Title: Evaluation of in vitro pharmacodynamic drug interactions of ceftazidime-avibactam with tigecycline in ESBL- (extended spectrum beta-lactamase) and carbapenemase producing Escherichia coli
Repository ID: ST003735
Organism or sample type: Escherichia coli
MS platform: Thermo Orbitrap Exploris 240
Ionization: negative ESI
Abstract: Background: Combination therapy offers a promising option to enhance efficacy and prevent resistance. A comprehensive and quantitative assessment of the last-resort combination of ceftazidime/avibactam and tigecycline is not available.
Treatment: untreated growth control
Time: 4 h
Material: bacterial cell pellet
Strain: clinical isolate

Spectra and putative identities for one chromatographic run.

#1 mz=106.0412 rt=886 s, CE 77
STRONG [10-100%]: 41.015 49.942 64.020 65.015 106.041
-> The ion is C5H4N3-.
Annotated peaks: 64.020: C4H2N- loss of CH2N2; 65.015: C3HN2- loss of C2H3N; 106.041: C5H4N3- precursor

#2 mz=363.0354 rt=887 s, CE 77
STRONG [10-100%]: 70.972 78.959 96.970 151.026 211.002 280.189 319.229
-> The ion is C10H12N4O9P-. Class: Purine nucleotides.
Annotated peaks: 78.959: O3P-; 96.970: H2O4P-; 151.026: C5H3N4O2-

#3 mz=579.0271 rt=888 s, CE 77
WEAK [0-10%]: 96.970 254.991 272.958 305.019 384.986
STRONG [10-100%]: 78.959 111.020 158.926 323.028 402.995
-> Uridine 5'-diphosphoglucuronic acid, C15H22N2O18P2, [M-H]-, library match (level 2). SMILES O=C(O)C1OC(OP(=O)(O)OP(=O)(O)OCC2OC(n3ccc(O)nc3=O)C(O)C2O)C(O)C(O)C1O No standard was run, so an isomer is possible. (Nucleosides, nucleotides, and analogues > Pyrimidine nucleotides).
Annotated peaks: 78.959: O3P-; 96.970: H2O4P-; 111.020: C4H3N2O2-; 254.991: C6H8O9P-; 305.019: C9H10N2O8P-; 323.028: C9H12N2O9P-; 402.995: C9H13N2O12P2- loss of C6H8O6

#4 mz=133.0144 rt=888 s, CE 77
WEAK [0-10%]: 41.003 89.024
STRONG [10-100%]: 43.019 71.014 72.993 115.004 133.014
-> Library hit: Malic acid; C4H6O5; [M-H]-; O=C(O)CC(O)C(=O)O. Compound class: Hydroxy acids and derivatives.
Annotated peaks: 41.003: C2HO- loss of C2H4O4; 43.019: C2H3O- loss of C2H2O4; 71.014: C3H3O2- loss of CH2O3; 72.993: C2HO3- loss of C2H4O2; 89.024: C3H5O3- loss of CO2; 115.004: C4H3O4- loss of H2O; 133.014: C4H5O5- precursor

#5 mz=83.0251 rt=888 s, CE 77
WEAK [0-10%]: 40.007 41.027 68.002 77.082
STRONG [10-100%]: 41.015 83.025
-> Ion C3H3N2O-, likely [M-H]- of C3H4N2O; structure open.
Annotated peaks: 68.002: C2N2O-•; 83.025: C3H3N2O- precursor
Chance of each structure for C3H4N2O [M-H]-: N-cyanoacetamide, CC(=O)NC#N, p=0.43; other, p=0.57

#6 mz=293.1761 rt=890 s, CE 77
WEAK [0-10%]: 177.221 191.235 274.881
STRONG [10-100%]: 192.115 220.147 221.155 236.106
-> Formula only (level 4): ion C17H25O4-; adduct uncertain.
Annotated peaks: 192.115: C12H16O2-•; 220.147: C14H20O2-•; 221.155: C14H21O2- loss of C3H4O2; 236.106: C13H16O4-•

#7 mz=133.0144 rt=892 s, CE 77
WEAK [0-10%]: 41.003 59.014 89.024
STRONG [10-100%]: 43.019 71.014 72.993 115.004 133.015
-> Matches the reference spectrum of Malic acid. Formula C4H6O5, ion [M-H]-, structure O=C(O)CC(O)C(=O)O.
Annotated peaks: 41.003: C2HO- loss of C2H4O4; 43.019: C2H3O- loss of C2H2O4; 59.014: C2H3O2- acetate or sugar cross-ring ion; 71.014: C3H3O2- loss of CH2O3; 72.993: C2HO3- loss of C2H4O2; 89.024: C3H5O3- loss of CO2; 115.004: C4H3O4- loss of H2O; 133.015: C4H5O5- precursor

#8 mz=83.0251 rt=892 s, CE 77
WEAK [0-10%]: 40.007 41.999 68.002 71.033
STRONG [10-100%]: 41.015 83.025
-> Ion C3H3N2O-, likely [M-H]- of C3H4N2O; structure open.
Annotated peaks: 41.999: CNO- loss of C2H3N; 68.002: C2N2O-•; 83.025: C3H3N2O- precursor
Chance of each structure for C3H4N2O [M-H]-: N-cyanoacetamide, CC(=O)NC#N, p=0.43; other, p=0.57

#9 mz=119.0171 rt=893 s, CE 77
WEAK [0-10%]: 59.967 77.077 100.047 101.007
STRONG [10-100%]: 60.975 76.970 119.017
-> Tentative composition C4H7O2S-. Class: Sulfonyls.
Annotated peaks: 60.975: CHOS- loss of C3H6O; 76.970: CHO2S- loss of C3H6; 101.007: C4H5OS- loss of H2O; 119.017: C4H7O2S- precursor

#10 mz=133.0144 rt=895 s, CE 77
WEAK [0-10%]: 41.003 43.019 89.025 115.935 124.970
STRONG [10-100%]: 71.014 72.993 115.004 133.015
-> Putatively Malic acid (C4H6O5, [M-H]-): OC(CC(=O)O)C(=O)O.
Annotated peaks: 41.003: C2HO- loss of C2H4O4; 43.019: C2H3O- loss of C2H2O4; 71.014: C3H3O2- loss of CH2O3; 72.993: C2HO3- loss of C2H4O2; 89.025: C3H5O3- loss of CO2; 115.004: C4H3O4- loss of H2O; 133.015: C4H5O5- precursor

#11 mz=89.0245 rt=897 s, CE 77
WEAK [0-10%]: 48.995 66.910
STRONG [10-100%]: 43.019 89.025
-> The ion is C3H5O3-.
Annotated peaks: 43.019: C2H3O- loss of CH2O2; 89.025: C3H5O3- precursor

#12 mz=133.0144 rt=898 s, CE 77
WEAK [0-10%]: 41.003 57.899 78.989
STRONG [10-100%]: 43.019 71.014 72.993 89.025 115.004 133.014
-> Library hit: Malic acid; C4H6O5; [M-H]-; O=C(O)CC(O)C(=O)O. (Organic acids and derivatives / Hydroxy acids and derivatives).
Annotated peaks: 41.003: C2HO- loss of C2H4O4; 43.019: C2H3O- loss of C2H2O4; 71.014: C3H3O2- loss of CH2O3; 72.993: C2HO3- loss of C2H4O2; 89.025: C3H5O3- loss of CO2; 115.004: C4H3O4- loss of H2O; 133.014: C4H5O5- precursor

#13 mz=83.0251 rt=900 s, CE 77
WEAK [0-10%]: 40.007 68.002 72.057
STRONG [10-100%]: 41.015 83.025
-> Ion C3H3N2O-, likely [M-H]- of C3H4N2O; structure open.
Annotated peaks: 68.002: C2N2O-•; 83.025: C3H3N2O- precursor
Chance of each structure for C3H4N2O [M-H]-: N-cyanoacetamide, CC(=O)NC#N, p=0.43; other, p=0.57

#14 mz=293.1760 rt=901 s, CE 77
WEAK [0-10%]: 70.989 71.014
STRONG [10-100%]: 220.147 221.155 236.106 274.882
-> Level 4: C17H25O4-.
Annotated peaks: 71.014: C3H3O2-; 220.147: C14H20O2-•; 221.155: C14H21O2- loss of C3H4O2; 236.106: C13H16O4-•

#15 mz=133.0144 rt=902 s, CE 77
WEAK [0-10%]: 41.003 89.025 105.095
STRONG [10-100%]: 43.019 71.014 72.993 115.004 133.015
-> [M-H]- of Malic acid (C4H6O5); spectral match. O=C(O)CC(O)C(=O)O Isomers are not excluded. Belongs to Organic acids and derivatives / Hydroxy acids and derivatives.
Annotated peaks: 41.003: C2HO- loss of C2H4O4; 43.019: C2H3O- loss of C2H2O4; 71.014: C3H3O2- loss of CH2O3; 72.993: C2HO3- loss of C2H4O2; 89.025: C3H5O3- loss of CO2; 115.004: C4H3O4- loss of H2O; 133.015: C4H5O5- precursor

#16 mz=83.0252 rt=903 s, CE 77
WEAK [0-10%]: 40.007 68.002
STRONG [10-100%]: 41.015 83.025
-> Ion C3H3N2O-, likely [M-H]- of C3H4N2O; structure open.
Annotated peaks: 68.002: C2N2O-•; 83.025: C3H3N2O- precursor
Chance of each structure for C3H4N2O [M-H]-: N-cyanoacetamide, CC(=O)NC#N, p=0.43; other, p=0.57

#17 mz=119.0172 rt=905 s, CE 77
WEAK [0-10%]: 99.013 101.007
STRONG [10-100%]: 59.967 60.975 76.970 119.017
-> Tentative composition C4H7O2S-. Class: Sulfonyls.
Annotated peaks: 60.975: CHOS- loss of C3H6O; 76.970: CHO2S- loss of C3H6; 101.007: C4H5OS- loss of H2O; 119.017: C4H7O2S- precursor

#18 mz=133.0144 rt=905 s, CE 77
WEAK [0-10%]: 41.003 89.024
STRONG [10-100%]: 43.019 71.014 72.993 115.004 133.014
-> Putatively Malic acid (C4H6O5, [M-H]-): OC(CC(=O)O)C(=O)O. (Organic acids and derivatives / Hydroxy acids and derivatives).
Annotated peaks: 41.003: C2HO- loss of C2H4O4; 43.019: C2H3O- loss of C2H2O4; 71.014: C3H3O2- loss of CH2O3; 72.993: C2HO3- loss of C2H4O2; 89.024: C3H5O3- loss of CO2; 115.004: C4H3O4- loss of H2O; 133.014: C4H5O5- precursor

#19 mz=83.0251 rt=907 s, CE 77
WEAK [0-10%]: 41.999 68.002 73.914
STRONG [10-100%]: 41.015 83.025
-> Ion C3H3N2O-, likely [M-H]- of C3H4N2O; structure open.
Annotated peaks: 41.999: CNO- loss of C2H3N; 68.002: C2N2O-•; 83.025: C3H3N2O- precursor
Chance of each structure for C3H4N2O [M-H]-: N-cyanoacetamide, CC(=O)NC#N, p=0.37; other, p=0.63

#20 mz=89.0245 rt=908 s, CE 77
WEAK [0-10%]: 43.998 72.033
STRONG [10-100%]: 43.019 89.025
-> The ion is C3H5O3-.
Annotated peaks: 43.019: C2H3O- loss of CH2O2; 89.025: C3H5O3- precursor

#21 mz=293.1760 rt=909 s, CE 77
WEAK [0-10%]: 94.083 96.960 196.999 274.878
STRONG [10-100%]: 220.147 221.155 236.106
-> The ion is best explained as C17H25O4-.
Annotated peaks: 220.147: C14H20O2-•; 221.155: C14H21O2- loss of C3H4O2; 236.106: C13H16O4-•

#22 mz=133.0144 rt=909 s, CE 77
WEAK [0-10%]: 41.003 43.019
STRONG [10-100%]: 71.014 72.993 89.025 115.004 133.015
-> Putatively Malic acid (C4H6O5, [M-H]-): O=C(O)CC(O)C(=O)O A positional isomer or stereoisomer could give the same spectrum. (Hydroxy acids and derivatives).
Annotated peaks: 41.003: C2HO- loss of C2H4O4; 43.019: C2H3O- loss of C2H2O4; 71.014: C3H3O2- loss of CH2O3; 72.993: C2HO3- loss of C2H4O2; 89.025: C3H5O3- loss of CO2; 115.004: C4H3O4- loss of H2O; 133.015: C4H5O5- precursor

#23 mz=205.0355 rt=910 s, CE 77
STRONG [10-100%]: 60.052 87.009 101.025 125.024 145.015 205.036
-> The ion is C7H9O7-. Class: Carboxylic acids and derivatives.
Annotated peaks: 87.009: C3H3O3- loss of C4H6O4; 101.025: C4H5O3- loss of C3H4O4; 125.024: C6H5O3- loss of CH4O4; 145.015: C5H5O5- loss of C2H4O2; 205.036: C7H9O7- precursor

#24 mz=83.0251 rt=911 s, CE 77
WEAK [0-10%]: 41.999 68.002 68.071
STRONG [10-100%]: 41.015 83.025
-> Ion C3H3N2O-, likely [M-H]- of C3H4N2O; structure open.
Annotated peaks: 41.999: CNO- loss of C2H3N; 68.002: C2N2O-•; 83.025: C3H3N2O- precursor
Chance of each structure for C3H4N2O [M-H]-: N-cyanoacetamide, CC(=O)NC#N, p=0.37; other, p=0.63

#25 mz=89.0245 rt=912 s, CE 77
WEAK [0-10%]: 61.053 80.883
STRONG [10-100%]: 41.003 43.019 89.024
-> The ion is C3H5O3-.
Annotated peaks: 41.003: C2HO- loss of CH4O2; 43.019: C2H3O- loss of CH2O2; 89.024: C3H5O3- precursor

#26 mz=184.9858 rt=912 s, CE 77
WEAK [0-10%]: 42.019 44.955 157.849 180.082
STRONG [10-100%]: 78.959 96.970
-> Ion C3H6O7P-, likely [M-H]- of C3H7O7P; structure open.
Annotated peaks: 78.959: O3P- loss of C3H6O4; 96.970: H2O4P- loss of C3H4O3
Chance of each structure for C3H7O7P [M-H]-: 3-phosphoglyceric acid, O=C(O)C(O)COP(=O)(O)O, p=0.30; 2-phosphoglyceric acid, O=C(O)C(CO)OP(=O)(O)O, p=0.25; phosphono 2,3-dihydroxypropanoate, O=C(OP(=O)(O)O)C(O)CO, p=0.07; other, p=0.38

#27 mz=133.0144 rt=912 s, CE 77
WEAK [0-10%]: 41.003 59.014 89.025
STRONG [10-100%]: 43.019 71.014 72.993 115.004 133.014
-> C4H6O5, seen as [M-H]-. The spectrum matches Malic acid, O=C(O)CC(O)C(=O)O (MSI level 2). Class: Hydroxy acids and derivatives.
Annotated peaks: 41.003: C2HO- loss of C2H4O4; 43.019: C2H3O- loss of C2H2O4; 59.014: C2H3O2- acetate or sugar cross-ring ion; 71.014: C3H3O2- loss of CH2O3; 72.993: C2HO3- loss of C2H4O2; 89.025: C3H5O3- loss of CO2; 115.004: C4H3O4- loss of H2O; 133.014: C4H5O5- precursor

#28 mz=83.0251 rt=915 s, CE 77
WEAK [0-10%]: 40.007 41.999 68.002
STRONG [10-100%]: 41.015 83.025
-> Ion C3H3N2O-, likely [M-H]- of C3H4N2O; structure open.
Annotated peaks: 41.999: CNO- loss of C2H3N; 68.002: C2N2O-•; 83.025: C3H3N2O- precursor
Chance of each structure for C3H4N2O [M-H]-: N-cyanoacetamide, CC(=O)NC#N, p=0.43; other, p=0.57

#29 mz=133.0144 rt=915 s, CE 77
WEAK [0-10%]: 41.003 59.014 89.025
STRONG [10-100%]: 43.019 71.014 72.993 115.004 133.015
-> Neutral formula C4H6O5 ([M-H]-); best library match Malic acid, SMILES O=C(O)CC(O)C(=O)O. Stereochemistry is not determined.
Annotated peaks: 41.003: C2HO- loss of C2H4O4; 43.019: C2H3O- loss of C2H2O4; 59.014: C2H3O2- acetate or sugar cross-ring ion; 71.014: C3H3O2- loss of CH2O3; 72.993: C2HO3- loss of C2H4O2; 89.025: C3H5O3- loss of CO2; 115.004: C4H3O4- loss of H2O; 133.015: C4H5O5- precursor
